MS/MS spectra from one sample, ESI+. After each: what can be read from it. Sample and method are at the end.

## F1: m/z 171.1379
57.0703; 37.6 [C4H9+ loss of C6H10O2] / 67.0546; 4.1 [C5H7+ loss of C5H12O2] / 69.0702; 2.5 [C5H9+ loss of C5H10O2] / 73.0287; 2.3 [C3H5O2+ loss of C7H14] / 88.9526; 18.5
89.0710; 2.3 / 97.0076; 6.5 / 106.9631; 4.0 / 109.1012; 5.4 [C8H13+ loss of C2H6O2] / 120.0237; 3.3
127.1117; 3.6 [C8H15O+ loss of C2H4O] / 130.0080; 4.3 / 148.0184; 8.5 / 171.1379; 100.0 [C10H19O2+ precursor]
Assignment: The ion is C10H19O2+. Possibly formed in the source. Estimated probability 0.93. RT = 5.0 min

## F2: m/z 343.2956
89.0598; 22.3 / 98.9754; 4.8 / 116.9860; 4.5 / 119.0856; 6.6 [C9H11+] / 133.0860; 14.1
134.9966; 3.8 / 240.2322; 100.0 [C15H30NO+ loss of C4H9NO2] / 241.2355; 8.7 / 327.2017; 5.9
Assignment: The ion is C19H39N2O3+. Likely class: Carboxylic acids and derivatives. Estimated probability 1.00. RT = 5.0 min

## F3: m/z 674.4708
73.0287; 3.2 / 81.0701; 4.3 [C6H9+] / 87.0441; 5.6 [C4H7O2+] / 89.0598; 31.1 [C4H9O2+] / 95.0855; 3.1
99.0441; 3.6 / 121.1012; 3.6 / 133.0859; 17.8 / 163.1479; 4.2 [C12H19+] / 177.1123; 5.0 [C8H17O4+]
225.1851; 100.0 [C14H25O2+] / 226.1884; 6.0 / 241.1794; 3.4 / 243.1956; 11.6 [C14H27O3+]
Assignment: C32H68NO13+; most likely C32H64O13 as [M+NH4]+. No structure assigned. Likely class: Fatty Acyls. Estimated probability 0.98. RT = 5.0 min.
Ranked candidates for C32H64O13 [M+NH4]+: O=C(CCCCCCCCCCCO)OCCOCCOCCOCCOCCOCCOCCOCCOCCOCCO (in silico), p=12%; O=C(O)CCCCCCCCCCCOCCOCCOCCOCCOCCOCCOCCOCCOCCOCCO (in silico), p=3%; something else, p=85%

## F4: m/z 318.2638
70.0654; 23.5 [C4H8N+] / 79.0543; 8.5 [C6H7+] / 81.0699; 4.0 [C6H9+] / 85.0285; 9.3 [C4H5O2+] / 88.0758; 4.8 [C4H10NO+]
93.0700; 13.3 [C7H9+] / 95.0855; 6.2 [C7H11+] / 102.0549; 12.2 [C4H8NO2+] / 116.0706; 100.0 [C5H10NO2+] / 121.1012; 32.5 [C9H13+ loss of C8H23NO4]
139.1117; 10.7 [C9H15O+ loss of C8H21NO3] / 163.1487; 5.1 [C12H19+ loss of C5H17NO4] / 210.2217; 13.3 [C14H28N+ loss of C3H8O4] / 256.2270; 46.5 [C15H30NO2+ loss of C2H6O2]
Assignment: Tentative composition C17H36NO4+. Estimated probability 0.60. RT = 5.1 min

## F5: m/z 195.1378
57.0704; 89.0 [C4H9+ loss of C8H10O2] / 89.0598; 66.6 / 93.0699; 15.7 [C7H9+ loss of C5H10O2] / 95.0855; 40.4 [C7H11+ loss of C5H8O2] / 107.0856; 16.9 [C8H11+ loss of C4H8O2]
109.1012; 100.0 [C8H13+ loss of C4H6O2] / 111.0805; 43.8 [C7H11O+ loss of C5H8O] / 125.0961; 31.5 [C8H13O+ loss of C4H6O] / 131.0629; 26.3 / 139.0754; 32.5 [C8H11O2+ loss of C4H8]
149.1326; 51.3 [C11H17+ loss of CH2O2] / 151.1481; 16.6 [C11H19+ loss of CO2] / 167.1432; 49.0 [C11H19O+ loss of CO] / 195.1364; 21.5 [C12H19O2+ precursor]
Assignment: The ion is C12H19O2+. Estimated probability 1.00. RT = 5.1 min

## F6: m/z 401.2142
171.1373; 0.7 [C10H19O2+] / 217.1047; 0.6 [C8H18NaO5+ loss of C10H16O3] / 231.0838; 7.0 [C8H16NaO6+ loss of C10H18O2] / 275.1096; 12.2 [C10H20NaO7+ loss of C8H14O] / 276.1129; 0.7
343.2091; 2.5 [C16H32NaO6+ loss of C2H2O2] / 357.1883; 3.5 [C16H30NaO7+ loss of C2H4O] / 401.2145; 100.0 [C18H34NaO8+ precursor]
Assignment: C18H34NaO8+; most likely C18H34O8 as [M+Na]+. No structure assigned. Likely class: Carboxylic acids and derivatives. Estimated probability 0.99. RT = 5.2 min.
Ranked candidates for C18H34O8 [M+Na]+: CCCCCCCC(=O)OCCOCCOCCOCCOCC(=O)O, p=48%; CCCCC(CC)C(=O)OCCOCCOCCOCCOCC(=O)O, p=25%; something else, p=27%

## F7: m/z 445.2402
71.0857; 1.3 [C5H11+] / 85.1012; 1.2 [C6H13+] / 89.0597; 2.9 [C4H9O2+] / 107.0702; 3.3 [C4H11O3+] / 143.0339; 9.0 [C6H7O4+]
145.0495; 7.1 [C6H9O4+] / 225.0064; 6.7 / 261.1303; 1.4 [C10H22NaO6+ loss of C10H16O3] / 275.1096; 9.6 [C10H20NaO7+ loss of C10H18O2] / 319.1360; 16.1 [C12H24NaO8+ loss of C8H14O]
377.1305; 2.8 / 387.2353; 5.2 [C18H36NaO7+ loss of C2H2O2] / 401.2147; 1.7 [C18H34NaO8+ loss of C2H4O] / 445.2408; 100.0 [C20H38NaO9+ precursor]
Assignment: C20H38NaO9+; most likely C20H38O9 as [M+Na]+. No structure assigned. Likely class: Carboxylic acids and derivatives. Estimated probability 0.97. RT = 5.2 min.
Ranked candidates for C20H38O9 [M+Na]+: CCCCCCCC(=O)OCCOCCOCCOCCOCCOCC(=O)O, p=49%; CCCCC(CC)C(=O)OCCOCCOCCOCCOCCOCC(=O)O, p=22%; something else, p=29%

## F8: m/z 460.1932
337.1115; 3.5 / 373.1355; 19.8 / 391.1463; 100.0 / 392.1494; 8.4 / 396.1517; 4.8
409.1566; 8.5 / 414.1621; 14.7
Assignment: Not annotated. RT = 5.3 min

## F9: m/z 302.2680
57.0703; 3.6 / 60.0448; 100.0 [C2H6NO+] / 67.0546; 13.0 [C5H7+] / 81.0700; 12.5 [C6H9+] / 95.0855; 5.3 [C7H11+]
123.1168; 12.2 [C9H15+ loss of C8H21NO3] / 236.2372; 6.3 [C16H30N+ loss of CH6O3] / 264.2318; 4.3 / 266.2476; 28.3 [C17H32NO+ loss of 2 H2O] / 267.2512; 3.2
Assignment: The ion is C17H36NO3+. Estimated probability 1.00. RT = 5.3 min

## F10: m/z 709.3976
57.0703; 4.2 [C4H9+] / 85.1012; 4.1 [C6H13+] / 87.0440; 7.4 [C4H7O2+] / 89.0597; 22.6 [C4H9O2+] / 91.0542; 4.2 [C7H7+]
93.0699; 4.3 [C7H9+] / 121.1011; 3.7 [C9H13+] / 133.0859; 8.8 / 143.0340; 3.9 [C6H7O4+] / 179.0006; 6.6
225.0063; 4.8 / 275.1095; 4.8 [C10H20NaO7+] / 319.1353; 4.6 [C12H24NaO8+] / 709.3983; 100.0 [C32H62NaO15+ precursor]
Assignment: C32H62NaO15+; most likely C32H62O15 as [M+Na]+. No structure assigned. Likely class: Carboxylic acids and derivatives. This ion alone may not settle the call. Estimated probability 0.93. RT = 5.3 min

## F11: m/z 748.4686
57.0703; 3.1 / 87.0441; 4.8 [C4H7O2+] / 89.0597; 13.0 [C4H9O2+] / 103.0389; 12.0 [C4H7O3+] / 133.0859; 7.8
171.1379; 100.0 [C10H19O2+] / 172.1412; 5.0
Assignment: C34H70NO16+; most likely C34H66O16 as [M+NH4]+. No structure assigned. Likely class: Carboxylic acids and derivatives. Estimated probability 0.99. RT = 5.4 min.
Ranked candidates for C34H66O16 [M+NH4]+: CCCCCCCC(=O)OCCOCCOCCOCCOCCOCCOCCOCCOCCOCCOCCOCCOCC(=O)O, p=46%; something else, p=54%

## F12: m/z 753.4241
57.0703; 26.9 [C4H9+] / 71.0857; 30.8 [C5H11+] / 73.0650; 13.1 [C4H9O+] / 85.1012; 27.8 [C6H13+] / 87.0440; 16.9 [C4H7O2+]
89.0597; 100.0 [C4H9O2+] / 133.0858; 38.5 / 143.0339; 60.5 [C6H7O4+] / 145.0494; 38.6 [C6H9O4+] / 177.1124; 12.5 [C8H17O4+]
179.0008; 10.0 / 206.9957; 16.0 / 225.0064; 48.4 / 753.4240; 94.3 [C34H66NaO16+ precursor]
Assignment: C34H66NaO16+; most likely C34H66O16 as [M+Na]+. No structure assigned. Likely class: Carboxylic acids and derivatives. This ion alone may not settle the call. Estimated probability 0.92. RT = 5.4 min

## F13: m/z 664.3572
57.0704; 32.4 [C4H9+] / 71.0858; 39.5 [C5H11+] / 73.0650; 11.2 [C4H9O+] / 85.1013; 40.9 [C6H13+] / 89.0597; 100.0 [C4H9O2+]
99.0440; 14.1 [C5H7O2+] / 117.0909; 8.6 [C6H13O2+] / 133.0859; 36.9 / 143.0339; 80.1 [C6H7O4+] / 145.0495; 63.0 [C6H9O4+]
177.1120; 13.3 [C8H17O4+] / 206.9959; 19.6 [C6H7O6S+] / 225.0064; 71.2 [C6H9O7S+] / 229.2163; 9.7 [C14H29O2+]
Assignment: C28H58NO14S+; most likely C28H54O14S as [M+NH4]+. No structure assigned. Likely class: Fatty Acyls. Estimated probability 0.93. RT = 5.4 min.
Ranked candidates for C28H54O14S [M+NH4]+: CCCCCCCCCCOCCOCCOCCOCCOCCOCCOCCOC(=O)CC(C(=O)O)S(=O)(=O)O (in silico), p=5%; CCCCCCCCCCOCCOCCOCCOCCOCCOCCOCCOC(=O)C(CC(=O)O)S(=O)(=O)O (in silico), p=5%; something else, p=90%

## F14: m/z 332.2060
67.0545; 6.5 [C5H7+] / 71.0494; 11.2 [C4H7O+] / 79.0544; 26.1 [C6H7+] / 81.0700; 8.9 [C6H9+] / 83.0492; 18.8 [C5H7O+]
93.0699; 55.1 [C7H9+] / 95.0855; 19.4 [C7H11+] / 97.0648; 6.3 [C6H9O+] / 107.0855; 43.2 [C8H11+] / 135.1168; 69.5 [C10H15+ loss of C6H15NO6]
153.1274; 100.0 [C10H17O+ loss of C6H13NO5] / 195.1379; 9.7 [C12H19O2+ loss of C4H11NO4] / 213.1485; 7.7 [C12H21O3+ loss of C4H9NO3] / 255.1588; 9.2 [C14H23O4+ loss of C2H7NO2]
Assignment: C16H30NO6+; most likely C16H26O6 as [M+NH4]+. No structure assigned. Estimated probability 0.97. RT = 5.4 min

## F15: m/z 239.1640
69.0702; 6.8 [C5H9+ loss of C9H14O3] / 81.0700; 13.0 [C6H9+ loss of C8H14O3] / 89.0597; 100.0 / 93.0699; 9.0 [C7H9+ loss of C7H14O3] / 95.0855; 16.0 [C7H11+ loss of C7H12O3]
105.0699; 25.5 [C8H9+ loss of C6H14O3] / 107.0856; 7.8 [C8H11+ loss of C6H12O3] / 121.1011; 7.8 [C9H13+ loss of C5H10O3] / 123.0804; 14.1 [C8H11O+ loss of C6H12O2] / 133.0859; 39.7
137.1322; 7.7 [C10H17+ loss of C4H6O3] / 179.1430; 40.3 [C12H19O+ loss of C2H4O2] / 198.0012; 7.6 / 239.1671; 7.3
Assignment: C14H23O3+; most likely C14H22O3 as [M+H]+. No structure assigned. Estimated probability 0.93. RT = 5.4 min

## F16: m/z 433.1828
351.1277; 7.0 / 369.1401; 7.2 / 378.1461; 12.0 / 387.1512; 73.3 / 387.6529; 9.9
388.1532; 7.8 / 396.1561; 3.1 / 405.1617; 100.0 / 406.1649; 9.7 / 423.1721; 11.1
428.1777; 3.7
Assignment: Not annotated. RT = 5.4 min

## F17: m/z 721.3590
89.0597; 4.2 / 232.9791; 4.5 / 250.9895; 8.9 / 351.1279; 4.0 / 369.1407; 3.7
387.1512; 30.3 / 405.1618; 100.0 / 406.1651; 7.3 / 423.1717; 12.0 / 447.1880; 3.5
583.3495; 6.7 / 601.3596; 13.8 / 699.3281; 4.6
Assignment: No annotation. RT = 5.5 min

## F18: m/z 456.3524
57.0704; 20.5 [C4H9+] / 71.0858; 35.9 [C5H11+] / 73.0650; 5.7 [C4H9O+] / 87.0441; 5.4 [C4H7O2+] / 89.0597; 100.0 [C4H9O2+]
113.1325; 4.1 [C8H17+] / 133.0859; 46.1 / 171.1378; 5.4 [C10H19O2+] / 177.1120; 14.9 [C8H17O4+] / 201.1849; 7.3 [C12H25O2+]
245.2112; 5.5 [C14H29O3+] / 327.2004; 5.2 [C14H31O8+ loss of C8H19N] / 405.1618; 12.2 / 439.3246; 6.7 [C22H47O8+ loss of NH3]
Assignment: C22H50NO8+; most likely C22H46O8 as [M+NH4]+. No structure assigned. Likely class: Organooxygen compounds. Estimated probability 0.98. RT = 5.5 min.
Ranked candidates for C22H46O8 [M+NH4]+: CCCCCCCCOCCOCCOCCOCCOCCOCCOCCO, p=47%; CCCCC(CC)COCCOCCOCCOCCOCCOCCOCCO, p=9%; something else, p=44%

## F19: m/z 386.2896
55.0547; 4.1 [C4H7+] / 60.0812; 19.7 [C3H10N+] / 67.0546; 13.4 [C5H7+] / 81.0700; 21.1 [C6H9+] / 83.0856; 22.9 [C6H11+]
85.0284; 20.6 [C4H5O2+] / 95.0855; 67.4 [C7H11+] / 97.1012; 8.0 [C7H13+] / 109.1011; 55.9 [C8H13+] / 123.1167; 11.7 [C9H15+]
144.1019; 5.7 [C7H14NO2+] / 165.1638; 17.9 [C12H21+] / 183.1743; 23.3 [C12H23O+] / 386.2901; 100.0 [C21H40NO5+ precursor]
Assignment: The ion is C21H40NO5+. Estimated probability 1.00. RT = 5.5 min

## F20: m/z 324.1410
81.0700; 21.6 [C6H9+] / 95.0855; 6.8 [C7H11+] / 107.0855; 5.2 [C8H11+] / 115.0389; 11.0 [C5H7O3+] / 123.1168; 60.4 [C9H15+]
155.0314; 100.0 [C5H8NaO4+ loss of C9H15NO2] / 163.1480; 5.6 [C12H19+ loss of C2H4NNaO6] / 181.1587; 12.1 [C12H21O+ loss of C2H2NNaO5] / 263.1614; 69.5 / 264.1650; 19.9
265.1416; 5.2 [C13H22NaO4+ loss of CHNO2] / 277.1405; 62.7 / 278.1440; 5.2 / 324.1413; 30.9 [C14H23NNaO6+ precursor]
Assignment: C14H23NNaO6+; most likely C14H23NO6 as [M+Na]+. No structure assigned. Likely class: Fatty Acyls. Estimated probability 0.91. RT = 5.5 min

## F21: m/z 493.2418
81.0700; 18.9 [C6H9+] / 95.0855; 21.7 [C7H11+] / 105.0698; 19.9 [C8H9+] / 119.0855; 28.6 [C9H11+] / 133.1011; 22.6
147.1169; 23.1 [C11H15+] / 175.1481; 60.1 [C13H19+] / 313.1766; 24.5 [C18H26NaO3+ loss of C6H12O6] / 373.1983; 36.0 [C20H30NaO5+ loss of C4H8O4] / 387.1510; 20.2
405.1619; 45.6 / 428.1795; 21.4 / 433.2195; 64.3 [C22H34NaO7+ loss of C2H4O2] / 493.2405; 100.0 [C24H38NaO9+ precursor]
Assignment: C24H38NaO9+; most likely C24H38O9 as [M+Na]+. No structure assigned. Estimated probability 0.91. RT = 5.5 min

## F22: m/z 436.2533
79.0544; 7.8 [C6H7+] / 81.0700; 3.3 / 93.0699; 18.4 [C7H9+] / 107.0855; 32.4 [C8H11+] / 121.1012; 12.0 [C9H13+]
149.1325; 100.0 [C11H17+] / 150.1359; 5.1 / 269.1746; 3.2 / 329.1956; 9.9 [C17H29O6+ loss of C3H9NO3] / 389.1455; 6.3
407.1600; 8.1 / 408.1625; 3.6 / 409.1550; 4.1
Assignment: C20H38NO9+; most likely C20H34O9 as [M+NH4]+. No structure assigned. Estimated probability 0.93. RT = 5.5 min

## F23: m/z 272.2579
86.0601; 7.8 [C4H8NO+ loss of C12H26O] / 100.0756; 17.6 [C5H10NO+ loss of C11H24O] / 254.2477; 100.0 [C16H32NO+ loss of H2O] / 255.2510; 8.0 / 272.2580; 36.8 [C16H34NO2+ precursor]
Assignment: C16H34NO2+; most likely C16H33NO2 as [M+H]+. No structure assigned. Estimated probability 0.81. RT = 5.6 min.
Ranked candidates for C16H33NO2 [M+H]+: CCCCCCCCCCCCN1CCOC(O)C1 (in silico), p=11%; something else, p=89%

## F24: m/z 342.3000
56.0499; 3.4 / 85.0285; 5.7 [C4H5O2+] / 86.0964; 9.9 [C5H12N+] / 102.0549; 12.2 [C4H8NO2+] / 112.1120; 32.8 [C7H14N+]
130.1226; 7.9 [C7H16NO+] / 158.1176; 100.0 [C8H16NO2+ loss of C12H24O] / 159.1209; 4.6 / 252.2684; 5.5 [C17H34N+ loss of C3H6O3] / 298.2733; 11.3 [C18H36NO2+ loss of C2H4O]
Assignment: Tentative composition C20H40NO3+. Estimated probability 0.85. RT = 5.6 min

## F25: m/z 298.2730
57.0704; 6.3 [C4H9+] / 60.0448; 100.0 [C2H6NO+] / 67.0546; 20.1 [C5H7+] / 81.0701; 11.6 [C6H9+] / 95.0855; 11.7 [C7H11+]
109.1012; 6.6 [C8H13+ loss of C10H23NO2] / 121.1009; 6.3 [C9H13+ loss of C9H23NO2] / 250.2525; 9.1 [C17H32N+ loss of CH4O2] / 260.2366; 6.8 / 262.2520; 6.0 [C18H32N+ loss of 2 H2O]
278.2476; 8.5 / 280.2629; 69.3 [C18H34NO+ loss of H2O] / 281.2671; 5.8 / 298.2737; 16.0 [C18H36NO2+ precursor]
Assignment: The ion is C18H36NO2+. Estimated probability 1.00. RT = 5.6 min

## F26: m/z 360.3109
81.0700; 4.8 [C6H9+] / 86.0965; 10.2 [C5H12N+] / 95.0856; 4.3 [C7H11+] / 102.0550; 11.0 [C4H8NO2+] / 107.0855; 3.8
109.1013; 4.8 [C8H13+] / 112.1121; 23.0 [C7H14N+] / 121.1009; 3.6 / 130.1225; 5.7 [C7H16NO+] / 158.1177; 100.0 [C8H16NO2+]
159.1208; 3.4 / 223.1695; 6.9 / 252.2684; 10.4 [C17H34N+ loss of C3H8O4] / 298.2733; 32.1 [C18H36NO2+ loss of C2H6O2]
Assignment: Tentative composition C20H42NO4+. Estimated probability 0.84. RT = 5.6 min

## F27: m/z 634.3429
89.0597; 32.1 [C4H9O2+] / 93.0699; 22.3 [C7H9+] / 95.0855; 23.8 [C7H11+] / 119.0855; 25.6 [C9H11+] / 131.0854; 33.6 [C10H11+]
145.1012; 31.8 [C11H13+] / 157.1011; 32.5 [C12H13+] / 159.1167; 23.7 [C12H15+] / 183.1168; 34.1 [C14H15+] / 197.1323; 24.4 [C15H17+]
199.1481; 88.9 [C15H19+] / 239.1793; 40.1 [C18H23+] / 257.1897; 100.0 [C18H25O+] / 317.2105; 36.7 [C20H29O3+]
Assignment: C30H52NO13+; most likely C30H48O13 as [M+NH4]+. No structure assigned. Estimated probability 0.98. RT = 5.7 min

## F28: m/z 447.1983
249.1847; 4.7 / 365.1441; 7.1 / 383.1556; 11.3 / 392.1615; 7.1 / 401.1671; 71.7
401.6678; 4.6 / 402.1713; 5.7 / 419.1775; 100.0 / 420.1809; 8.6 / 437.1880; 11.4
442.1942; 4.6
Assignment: Unassigned. RT = 5.7 min

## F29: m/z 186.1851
57.0703; 29.5 [C4H9+ loss of C7H15NO] / 71.0858; 13.0 [C5H11+ loss of C6H13NO] / 84.0445; 2.2 / 84.9597; 1.5 / 85.1012; 13.1 [C6H13+ loss of C5H11NO]
86.0965; 1.0 / 126.0549; 5.5 / 144.0655; 1.1 / 186.1852; 100.0 [C11H24NO+ precursor]
Assignment: The ion is C11H24NO+. Estimated probability 1.00. RT = 5.7 min

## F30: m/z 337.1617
81.0700; 12.3 [C6H9+] / 89.0600; 3.7 [C4H9O2+] / 95.0856; 6.8 [C7H11+] / 109.1013; 3.6 [C8H13+] / 123.1168; 29.0 [C9H15+]
151.1118; 8.4 [C10H15O+ loss of C6H11NaO5] / 169.1222; 5.0 [C10H17O2+ loss of C6H9NaO4] / 171.1378; 11.8 [C10H19O2+ loss of C6H7NaO4] / 177.1644; 4.7 [C13H21+ loss of C3H5NaO6] / 195.1378; 25.0 [C12H19O2+ loss of C4H7NaO4]
195.1743; 3.6 [C13H23O+ loss of C3H3NaO5] / 277.1406; 32.8 [C14H22NaO4+ loss of C2H4O2] / 277.1764; 14.4 / 337.1619; 100.0 [C16H26NaO6+ precursor]
Assignment: C16H26NaO6+; most likely C16H26O6 as [M+Na]+. No structure assigned. Estimated probability 0.94. RT = 5.8 min

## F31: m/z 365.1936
81.0700; 2.9 / 93.0697; 2.5 / 95.0856; 4.3 [C7H11+] / 107.0854; 3.2 [C8H11+] / 163.1486; 2.5
171.1381; 15.0 [C10H19O2+ loss of C8H11NaO4] / 199.1692; 74.9 [C12H23O2+ loss of C6H7NaO4] / 245.1512; 5.9 [C14H22NaO2+ loss of C4H8O4] / 305.1719; 32.8 [C16H26NaO4+ loss of C2H4O2] / 306.1747; 2.3
365.1935; 100.0 [C18H30NaO6+ precursor]
Assignment: C18H30NaO6+; most likely C18H30O6 as [M+Na]+. No structure assigned. Estimated probability 0.99. RT = 5.9 min.
Ranked candidates for C18H30O6 [M+Na]+: (5,9-diacetyloxycyclododecyl) acetate, CC(=O)OC1CCCC(OC(C)=O)CCCC(OC(C)=O)CCC1, p=43%; (1,1-diacetyloxy-2-ethenyldecyl) acetate, C=CC(CCCCCCCC)C(OC(C)=O)(OC(C)=O)OC(C)=O, p=4%; something else, p=53%

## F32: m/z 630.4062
57.0704; 4.9 [C4H9+] / 59.0496; 8.6 [C3H7O+] / 73.0286; 6.7 [C3H5O2+] / 73.0651; 11.1 [C4H9O+] / 85.1015; 4.7 [C6H13+]
87.0441; 15.5 [C4H7O2+] / 89.0597; 31.0 [C4H9O2+] / 103.0754; 6.9 [C5H11O2+] / 133.0858; 14.2 / 171.1380; 100.0 [C10H19O2+]
172.1414; 3.7 / 177.1120; 5.1 [C8H17O4+] / 199.1691; 20.3 [C12H23O2+] / 371.1627; 14.9
Assignment: C29H60NO13+; most likely C29H56O13 as [M+NH4]+. No structure assigned. Likely class: Carboxylic acids and derivatives. Estimated probability 0.95. RT = 5.9 min.
Ranked candidates for C29H56O13 [M+NH4]+: CCCCCCCC(=O)OCCOCCOCCOCCOCCOCCOCCOCCOCCOCCC(=O)O, p=42%; CCCCCCCC(=O)OCCOCCOCCOCCOCCOCCOCCOCCOCCOCC(=O)OC, p=14%; CCCCC(CC)C(=O)OCCOCCOCCOCCOCCOCCOCCOCCOCCOCCC(=O)O, p=8%; something else, p=36%

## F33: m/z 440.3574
57.0703; 11.8 [C4H9+] / 59.0496; 100.0 [C3H7O+] / 115.1118; 16.2 [C7H15O+] / 117.0910; 10.9 [C6H13O2+] / 173.1537; 26.0 [C10H21O2+]
199.1688; 4.5 [C12H23O2+] / 299.2573; 6.9 / 320.1909; 3.6 / 372.1654; 4.7 / 380.2118; 4.6
Assignment: C22H50NO7+; most likely C22H46O7 as [M+NH4]+. No structure assigned. Likely class: Organooxygen compounds. Estimated probability 0.95. RT = 5.9 min.
Ranked candidates for C22H46O7 [M+NH4]+: CCCCOCC(C)OCC(C)OCC(C)OCC(C)OCC(C)OCC(C)O, p=9%; CCCCOC(C)COC(C)COC(C)COC(C)COC(C)COC(C)CO, p=7%; something else, p=84%

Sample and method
Organism or sample type: Homo sapiens
Mass spectrometer: Q Exactive
Study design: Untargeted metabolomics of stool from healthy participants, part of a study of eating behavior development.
Material: stool
Clinical group: healthy
Method: C18 RP-UHPLC, Q Exactive, positive mode
Extract: ethanol-water (9:1)
Dataset: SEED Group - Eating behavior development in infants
